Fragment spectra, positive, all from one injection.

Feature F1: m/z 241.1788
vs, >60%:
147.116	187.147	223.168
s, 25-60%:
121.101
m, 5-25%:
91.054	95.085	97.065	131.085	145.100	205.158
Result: Level 3: related to FA 18:2;O, with -C4H8 (-56.0626 Da). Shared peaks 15, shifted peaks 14. So [M+H]+ of C14H24O3. Treat the relationship as a lead only. Retention 9.1 min.
Annotated peaks: 91.054 C7H7+; 95.085 C7H11+; 97.065 C6H9O+; 121.101 C9H13+; 131.085 C10H11+; 145.100 C11H13+ (loss of C3H12O3); 147.116 C11H15+ (loss of C3H10O3); 187.147 C14H19+ (loss of 3 H2O); 205.158 C14H21O+ (loss of 2 H2O); 223.168 C14H23O2+ (loss of H2O)

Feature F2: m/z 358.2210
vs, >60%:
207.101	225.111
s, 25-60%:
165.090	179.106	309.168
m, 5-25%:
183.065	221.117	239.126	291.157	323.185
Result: Ion C18H32NO6+, likely [M+NH4]+ of C18H28O6; structure open. Retention 9.3 min.
Annotated peaks: 165.090 C10H13O2+; 179.106 C11H15O2+; 183.065 C9H11O4+; 225.111 C12H17O4+; 239.126 C13H19O4+; 291.157 C17H23O4+ (loss of CH9NO2); 309.168 C17H25O5+ (loss of CH7NO); 323.185 C18H27O5+ (loss of H2O + NH3)

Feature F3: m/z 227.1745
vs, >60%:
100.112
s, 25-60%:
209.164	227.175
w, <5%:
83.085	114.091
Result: Composition C12H23N2O2+; not identified further. Retention 2.6 min.
Annotated peaks: 83.085 C6H11+; 100.112 C6H14N+; 209.164 C12H21N2O+ (loss of H2O); 227.175 precursor

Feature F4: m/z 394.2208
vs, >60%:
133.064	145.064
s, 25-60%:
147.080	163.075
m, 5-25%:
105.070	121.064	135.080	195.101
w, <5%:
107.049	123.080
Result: Composition C21H32NO6+; not identified further. Retention 8.2 min.
Annotated peaks: 105.070 C8H9+; 107.049 C7H7O+; 121.064 C8H9O+; 133.064 C9H9O+; 135.080 C9H11O+; 145.064 C10H9O+; 147.080 C10H11O+; 163.075 C10H11O2+; 195.101 C11H15O3+

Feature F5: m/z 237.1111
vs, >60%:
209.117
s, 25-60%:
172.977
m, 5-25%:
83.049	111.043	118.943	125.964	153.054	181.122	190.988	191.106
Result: Composition C13H17O4+; not identified further. Retention 10.1 min.
Annotated peaks: 83.049 C5H7O+; 111.043 C6H7O2+; 153.054 C8H9O3+ (loss of C5H8O); 181.122 C11H17O2+ (loss of C2O2); 191.106 C12H15O2+ (loss of CH2O2); 209.117 C12H17O3+ (loss of CO)
Ranked candidates for C13H16O4 [M+H]+: 0.07 CC1(C)CC(=O)C2=C(C1)OC1OC(=O)CC21C; 0.06 CC1(C)CC(=O)C2=C(C1)OC1(CCC(=O)O1)C2; 0.87 none of these

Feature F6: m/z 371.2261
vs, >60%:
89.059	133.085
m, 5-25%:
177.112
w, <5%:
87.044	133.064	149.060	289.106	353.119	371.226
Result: Composition C16H35O9+; not identified further. Class: Organooxygen compounds. Retention 3.6 min.
Annotated peaks: 89.059 C4H9O2+; 133.085 C6H13O3+; 177.112 C8H17O4+; 371.226 precursor

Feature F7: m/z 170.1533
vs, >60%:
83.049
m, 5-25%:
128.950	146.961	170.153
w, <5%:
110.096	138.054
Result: Composition C10H20NO+; not identified further. Retention 3.0 min.
Annotated peaks: 83.049 C5H7O+ (loss of C5H13N); 170.153 precursor

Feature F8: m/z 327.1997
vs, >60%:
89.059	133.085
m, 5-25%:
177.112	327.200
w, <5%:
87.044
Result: Composition C14H31O8+; not identified further. Class: Organooxygen compounds. Retention 3.3 min.
Annotated peaks: 89.059 C4H9O2+; 133.085 C6H13O3+; 177.112 C8H17O4+; 327.200 precursor

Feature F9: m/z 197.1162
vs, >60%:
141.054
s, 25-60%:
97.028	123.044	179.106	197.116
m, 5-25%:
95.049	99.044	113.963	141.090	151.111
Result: Composition C11H17O3+; not identified further. Retention 9.9 min.
Annotated peaks: 95.049 C6H7O+; 97.028 C5H5O2+; 99.044 C5H7O2+ (loss of C6H10O); 123.044 C7H7O2+ (loss of C4H10O); 141.054 C7H9O3+ (loss of C4H8); 141.090 C8H13O2+ (loss of C3H4O); 151.111 C10H15O+ (loss of CH2O2); 179.106 C11H15O2+ (loss of H2O); 197.116 precursor

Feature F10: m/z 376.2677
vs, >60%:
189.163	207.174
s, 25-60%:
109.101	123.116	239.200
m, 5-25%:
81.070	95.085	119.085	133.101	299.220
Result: Ion C19H38NO6+, likely [M+NH4]+ of C19H34O6; structure open. Class: Fatty Acyls. Retention 10.6 min.
Annotated peaks: 81.070 C6H9+; 95.085 C7H11+; 109.101 C8H13+; 119.085 C9H11+; 123.116 C9H15+; 133.101 C10H13+; 189.163 C14H21+; 239.200 C15H27O2+; 299.220 C17H31O4+ (loss of C2H7NO2)

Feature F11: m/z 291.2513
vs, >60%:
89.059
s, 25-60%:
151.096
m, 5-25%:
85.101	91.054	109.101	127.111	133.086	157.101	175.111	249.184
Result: Ion C16H35O4+, likely [M+H]+ of C16H34O4; structure open. Retention 10.4 min.
Annotated peaks: 85.101 C6H13+; 91.054 C7H7+; 109.101 C8H13+; 127.111 C8H15O+; 151.096 C6H15O4+
Ranked candidates for C16H34O4 [M+H]+: 0.30 2-[2-(2-decoxyethoxy)ethoxy]ethanol, CCCCCCCCCCOCCOCCOCCO; 0.16 2-[2-[2-(8-methylnonoxy)ethoxy]ethoxy]ethanol, CC(C)CCCCCCCOCCOCCOCCO; 0.06 2-[2-[2-(7-methylnonoxy)ethoxy]ethoxy]ethanol, CCC(C)CCCCCCOCCOCCOCCO; 0.06 2-[2-[2-(3-methylnonoxy)ethoxy]ethoxy]ethanol, CCCCCCC(C)CCOCCOCCOCCO; 0.42 none of these

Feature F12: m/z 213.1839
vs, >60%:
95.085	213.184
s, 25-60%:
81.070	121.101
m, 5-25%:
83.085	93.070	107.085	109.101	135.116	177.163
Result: Ion C13H25O2+, likely [M+H]+ of C13H24O2; structure open. Retention 9.5 min.
Annotated peaks: 81.070 C6H9+; 83.085 C6H11+; 93.070 C7H9+; 95.085 C7H11+; 107.085 C8H11+; 109.101 C8H13+; 135.116 C10H15+ (loss of C3H10O2); 177.163 C13H21+ (loss of 2 H2O); 213.184 precursor

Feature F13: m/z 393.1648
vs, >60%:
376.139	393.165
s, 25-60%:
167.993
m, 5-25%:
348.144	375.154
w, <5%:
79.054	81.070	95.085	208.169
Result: Ion C20H29N2O2S2+, likely [M+H]+ of C20H28N2O2S2; structure open. Retention 10.0 min.
Annotated peaks: 95.085 C7H11+; 167.993 C7H6NS2+; 348.144 C19H26NOS2+ (loss of CH3NO); 375.154 C20H27N2OS2+ (loss of H2O); 376.139 C20H26NO2S2+ (loss of NH3); 393.165 precursor

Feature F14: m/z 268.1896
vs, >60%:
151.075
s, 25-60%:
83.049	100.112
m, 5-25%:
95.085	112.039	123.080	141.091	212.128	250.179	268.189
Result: Ion C15H26NO3+, likely [M+H]+ of C15H25NO3; structure open. Retention 7.9 min.
Annotated peaks: 83.049 C5H7O+; 95.085 C7H11+; 100.112 C6H14N+; 112.039 C5H6NO2+; 123.080 C8H11O+; 141.091 C8H13O2+; 151.075 C9H11O2+; 212.128 C11H18NO3+ (loss of C4H8); 250.179 C15H24NO2+ (loss of H2O); 268.189 precursor
Ranked candidates for C15H25NO3 [M+H]+: 0.12 CC(C)=CC(=O)CC(C)(O)C(=O)NC1CCCCC1 (in silico); 0.88 none of these

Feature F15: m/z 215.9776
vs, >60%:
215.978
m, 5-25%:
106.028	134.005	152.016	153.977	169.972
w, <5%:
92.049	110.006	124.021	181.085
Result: Putatively 2-Benzothiazolesulfonic acid (C7H5NO3S2, [M+H]+): O=S(=O)(O)c1nc2ccccc2s1. Retention 3.6 min.
Annotated peaks: 92.049 C6H6N+; 106.028 C6H4NO+; 110.006 C5H4NS+; 124.021 C6H6NS+ (loss of CO3S); 134.005 C7H4NS+ from *c1nc2ccccc2s1; 152.016 C7H6NOS+ (loss of O2S); 153.977 C6H4NS2+ (loss of CH2O3); 169.972 C6H4NOS2+ (loss of CH2O2); 215.978 precursor

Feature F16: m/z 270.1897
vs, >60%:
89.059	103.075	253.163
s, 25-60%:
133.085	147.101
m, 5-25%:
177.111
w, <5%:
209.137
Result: 2,5,8,11,14-Pentaoxahexadecan-16-ol, COCCOCCOCCOCCOCCO; C11H24O6, [M+NH4]+. No standard was run. Class: Organooxygen compounds. Retention 3.2 min.
Annotated peaks: 89.059 C4H9O2+; 103.075 C5H11O2+ from *CCOCCOC; 133.085 C6H13O3+; 147.101 C7H15O3+ from *CCOCCOCCOC; 177.111 C8H17O4+ (loss of C3H11NO2); 253.163 C11H25O6+ (loss of NH3)
Ranked candidates for C11H24O6 [M+NH4]+: 0.95 2,5,8,11,14-Pentaoxahexadecan-16-ol, COCCOCCOCCOCCOCCO; 0.05 none of these

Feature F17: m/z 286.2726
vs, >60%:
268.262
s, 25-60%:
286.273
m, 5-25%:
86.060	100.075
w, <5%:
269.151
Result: Ion C17H36NO2+, likely [M+H]+ of C17H35NO2; structure open. Retention 9.5 min.
Annotated peaks: 86.060 C4H8NO+; 100.075 C5H10NO+; 268.262 C17H34NO+ (loss of H2O); 286.273 precursor

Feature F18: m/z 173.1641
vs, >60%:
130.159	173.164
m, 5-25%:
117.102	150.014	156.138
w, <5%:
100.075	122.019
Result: Ion C9H21N2O+, likely [M+H]+ of C9H20N2O; structure open. Retention 7.1 min.
Annotated peaks: 117.102 C5H13N2O+ (loss of C4H8); 130.159 C8H20N+ (loss of HNCO); 156.138 C9H18NO+ (loss of NH3); 173.164 precursor
Ranked candidates for C9H20N2O [M+H]+: 0.46 1,1-dibutylurea, CCCCN(CCCC)C(N)=O; 0.54 none of these

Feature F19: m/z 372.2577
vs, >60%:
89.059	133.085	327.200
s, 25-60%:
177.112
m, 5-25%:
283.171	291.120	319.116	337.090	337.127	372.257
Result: Ion C16H38NO8+, likely [M+NH4]+ of C16H34O8; structure open. Retention 3.2 min.
Annotated peaks: 89.059 C4H9O2+; 133.085 C6H13O3+; 177.112 C8H17O4+; 327.200 C14H31O8+ (loss of C2H7N); 372.257 precursor
Ranked candidates for C16H34O8 [M+NH4]+: 0.20 CCOCCOCCOCCOCCOCCOCCOCCO; 0.80 none of these

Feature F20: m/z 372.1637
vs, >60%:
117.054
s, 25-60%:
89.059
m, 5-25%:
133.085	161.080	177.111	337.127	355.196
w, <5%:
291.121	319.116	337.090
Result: Ion C17H26NO8+, likely [M+NH4]+ of C17H22O8; structure open. Retention 3.9 min.
Annotated peaks: 89.059 C4H9O2+; 117.054 C5H9O3+; 133.085 C6H13O3+; 161.080 C7H13O4+; 177.111 C8H17O4+; 319.116 C17H19O6+ (loss of 2 H2O + NH3); 337.127 C17H21O7+ (loss of H2O + NH3)

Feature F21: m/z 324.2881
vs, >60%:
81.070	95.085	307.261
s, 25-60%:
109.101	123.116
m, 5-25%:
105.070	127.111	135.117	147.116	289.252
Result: Composition C20H38NO2+; not identified further. Retention 10.6 min.
Annotated peaks: 81.070 C6H9+; 95.085 C7H11+; 105.070 C8H9+; 109.101 C8H13+; 123.116 C9H15+; 127.111 C8H15O+; 135.117 C10H15+; 147.116 C11H15+; 289.252 C20H33O+ (loss of H2O + NH3); 307.261 C20H35O2+ (loss of NH3)

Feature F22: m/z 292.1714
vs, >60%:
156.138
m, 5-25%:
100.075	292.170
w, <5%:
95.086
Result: Ion C17H26NOS+; neutral C17H25NOS, RDBE 6; structure open. Retention 8.0 min.
Annotated peaks: 100.075 C5H10NO+; 156.138 C9H18NO+; 292.170 precursor

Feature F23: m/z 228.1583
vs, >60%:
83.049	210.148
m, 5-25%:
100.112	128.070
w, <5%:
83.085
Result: Ion C12H22NO3+, likely [M+H]+ of C12H21NO3; structure open. Retention 6.6 min.
Annotated peaks: 83.049 C5H7O+; 83.085 C6H11+; 100.112 C6H14N+; 128.070 C6H10NO2+; 210.148 C12H20NO2+ (loss of H2O)

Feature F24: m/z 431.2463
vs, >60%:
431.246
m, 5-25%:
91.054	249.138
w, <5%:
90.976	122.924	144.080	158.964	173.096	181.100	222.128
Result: Composition C31H31N2+; not identified further. Retention 9.9 min.
Annotated peaks: 91.054 C7H7+; 144.080 C10H10N+; 181.100 C14H13+; 222.128 C16H16N+; 249.138 C17H17N2+; 431.246 precursor

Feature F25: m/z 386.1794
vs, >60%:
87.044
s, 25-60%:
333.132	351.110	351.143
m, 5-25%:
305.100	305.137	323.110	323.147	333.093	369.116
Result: Ion C18H28NO8+, likely [M+NH4]+ of C18H24O8; structure open. Retention 4.3 min.
Annotated peaks: 87.044 C4H7O2+; 305.100 C16H17O6+ (loss of C2H11NO2); 305.137 C17H21O5+ (loss of CH7NO3); 323.110 C16H19O7+ (loss of C2H9NO); 323.147 C17H23O6+ (loss of CH5NO2); 333.132 C18H21O6+ (loss of 2 H2O + NH3); 351.143 C18H23O7+ (loss of H2O + NH3)

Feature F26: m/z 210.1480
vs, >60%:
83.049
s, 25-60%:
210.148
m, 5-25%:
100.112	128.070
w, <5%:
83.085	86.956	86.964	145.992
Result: Composition C12H20NO2+; not identified further. Retention 8.3 min.
Annotated peaks: 83.049 C5H7O+; 83.085 C6H11+; 100.112 C6H14N+; 128.070 C6H10NO2+ (loss of C6H10); 210.148 precursor

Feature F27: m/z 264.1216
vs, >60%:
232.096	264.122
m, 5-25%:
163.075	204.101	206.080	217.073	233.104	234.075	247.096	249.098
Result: Composition C14H18NO4+; not identified further. Retention 6.6 min.
Annotated peaks: 163.075 C10H11O2+; 204.101 C12H14NO2+ (loss of C2H4O2); 206.080 C11H12NO3+ (loss of C3H6O); 217.073 C12H11NO3+•; 232.096 C13H14NO3+ (loss of CH4O); 233.104 C13H15NO3+•; 234.075 C12H12NO4+ (loss of C2H6); 247.096 C14H15O4+ (loss of NH3); 249.098 C13H15NO4+•; 264.122 precursor

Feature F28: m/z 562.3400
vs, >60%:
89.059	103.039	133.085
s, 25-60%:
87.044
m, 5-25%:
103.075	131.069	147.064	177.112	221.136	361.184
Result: Ion C24H52NO13+, likely [M+NH4]+ of C24H48O13; structure open. Class: Carboxylic acids and derivatives. Retention 5.7 min.
Annotated peaks: 87.044 C4H7O2+; 89.059 C4H9O2+; 103.039 C4H7O3+; 103.075 C5H11O2+; 131.069 C6H11O3+; 133.085 C6H13O3+; 147.064 C6H11O4+; 177.112 C8H17O4+
Ranked candidates for C24H48O13 [M+NH4]+: 0.19 CCOC(=O)COCCOCCOCCOCCOCCOCCOCCOCCOCCOCCO (in silico); 0.03 COC(=O)CCOCCOCCOCCOCCOCCOCCOCCOCCOCCOCCO; 0.78 none of these

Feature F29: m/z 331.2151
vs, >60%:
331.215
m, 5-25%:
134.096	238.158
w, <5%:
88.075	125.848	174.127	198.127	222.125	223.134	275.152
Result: Ion C23H27N2+, likely [M+H]+ of C23H26N2; structure open. Retention 7.9 min.
Annotated peaks: 134.096 C9H12N+; 174.127 C12H16N+; 198.127 C14H16N+; 238.158 C17H20N+ (loss of C6H7N); 331.215 precursor

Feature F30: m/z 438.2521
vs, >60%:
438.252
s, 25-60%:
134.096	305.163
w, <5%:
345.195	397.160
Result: Ion C29H32N3O+, likely [M+H]+ of C29H31N3O; structure open. Retention 9.4 min.
Annotated peaks: 134.096 C9H12N+; 305.163 C20H21N2O+; 345.195 C23H25N2O+ (loss of C6H7N); 438.252 precursor

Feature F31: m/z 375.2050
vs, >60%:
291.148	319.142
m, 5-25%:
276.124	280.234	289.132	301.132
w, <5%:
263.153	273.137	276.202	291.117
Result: Ion C24H27N2O2+, likely [M+H]+ of C24H26N2O2; structure open. Retention 10.6 min.
Annotated peaks: 273.137 C19H17N2+; 276.124 C18H16N2O+•; 289.132 C19H17N2O+ (loss of C5H10O); 291.148 C19H19N2O+ (loss of C5H8O); 301.132 C20H17N2O+ (loss of C4H10O); 319.142 C20H19N2O2+ (loss of C4H8)

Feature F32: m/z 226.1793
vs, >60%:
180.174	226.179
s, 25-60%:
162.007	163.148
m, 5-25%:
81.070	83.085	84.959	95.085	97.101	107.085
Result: Composition C13H24NO2+; not identified further. Retention 7.3 min.
Annotated peaks: 81.070 C6H9+; 83.085 C6H11+; 95.085 C7H11+; 97.101 C7H13+; 107.085 C8H11+; 163.148 C12H19+ (loss of CH5NO2); 180.174 C12H22N+ (loss of CH2O2); 226.179 precursor
Ranked candidates: 0.07 13-amino-13-oxotridecanoic acid, NC(=O)CCCCCCCCCCCC(=O)O as [M+H-H2O]+ (in silico); 0.04 12-cyanododecanoic acid, N#CCCCCCCCCCCCC(=O)O as [M+H]+; 0.89 none of these

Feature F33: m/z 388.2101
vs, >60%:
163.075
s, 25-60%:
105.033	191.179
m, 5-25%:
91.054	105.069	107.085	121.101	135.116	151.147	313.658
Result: Composition C22H30NO5+; not identified further. Retention 10.4 min.
Annotated peaks: 91.054 C7H7+; 105.033 C7H5O+; 105.069 C8H9+; 107.085 C8H11+; 121.101 C9H13+; 135.116 C10H15+; 151.147 C11H19+; 163.075 C10H11O2+; 191.179 C14H23+

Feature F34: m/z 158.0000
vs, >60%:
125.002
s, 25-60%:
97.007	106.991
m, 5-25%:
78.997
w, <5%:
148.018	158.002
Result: No annotation. Retention 3.4 min.

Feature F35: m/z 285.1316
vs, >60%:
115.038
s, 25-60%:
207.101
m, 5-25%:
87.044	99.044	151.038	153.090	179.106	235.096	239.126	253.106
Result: Ion C14H21O6+, likely [M+H]+ of C14H20O6; structure open. Retention 6.7 min.
Annotated peaks: 87.044 C4H7O2+; 99.044 C5H7O2+; 115.038 C5H7O3+; 151.038 C8H7O3+; 153.090 C9H13O2+; 179.106 C11H15O2+; 207.101 C12H15O3+ (loss of C2H6O3); 235.096 C13H15O4+ (loss of CH6O2); 239.126 C13H19O4+ (loss of CH2O2); 253.106 C13H17O5+ (loss of CH4O)

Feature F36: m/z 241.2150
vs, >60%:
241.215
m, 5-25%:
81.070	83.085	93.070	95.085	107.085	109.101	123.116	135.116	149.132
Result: Ion C15H29O2+, likely [M+H]+ of C15H28O2; structure open. Retention 10.3 min.
Annotated peaks: 81.070 C6H9+; 83.085 C6H11+; 93.070 C7H9+; 95.085 C7H11+; 107.085 C8H11+; 109.101 C8H13+; 123.116 C9H15+; 241.215 precursor

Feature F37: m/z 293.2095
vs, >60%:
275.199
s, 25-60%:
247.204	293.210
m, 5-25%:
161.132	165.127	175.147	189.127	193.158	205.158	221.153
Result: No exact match. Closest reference: 5-hydroxyculmorin, CC1(C)C(O)CCC2(C)C3C(O)CC2(C)C(O)C31 ([M+H-H2O]+ 237.1849), shifted by +56.0262 (+C3H4O). (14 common, 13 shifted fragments) Ion formula C18H29O3+. The link is tentative. Retention 9.5 min.
Annotated peaks: 161.132 C12H17+; 165.127 C11H17O+; 175.147 C13H19+; 189.127 C13H17O+; 193.158 C13H21O+; 205.158 C14H21O+ (loss of C4H8O2); 247.204 C17H27O+ (loss of CH2O2); 275.199 C18H27O2+ (loss of H2O); 293.210 precursor

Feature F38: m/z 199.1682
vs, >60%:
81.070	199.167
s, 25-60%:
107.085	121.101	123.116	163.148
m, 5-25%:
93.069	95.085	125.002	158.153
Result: Composition C12H23O2+; not identified further. Retention 8.6 min.
Annotated peaks: 81.070 C6H9+; 93.069 C7H9+; 95.085 C7H11+; 107.085 C8H11+ (loss of C4H12O2); 121.101 C9H13+ (loss of C3H10O2); 123.116 C9H15+ (loss of C3H8O2); 163.148 C12H19+ (loss of 2 H2O); 199.167 precursor

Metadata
Source given for the study: environmental samples
Instrument: Q Exactive
Preparation in this study: Soil water solid phase extraction (PPL), eluted with methanol; reverse phase C18 LC-MS/MS, Q Exactive, positive electrospray.
Material: soil dissolved organic matter
Method: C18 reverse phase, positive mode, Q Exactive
Setting: Amazon rain-forest soil
Extract: solid phase extraction (PPL), methanol
Dataset: Soil DOM
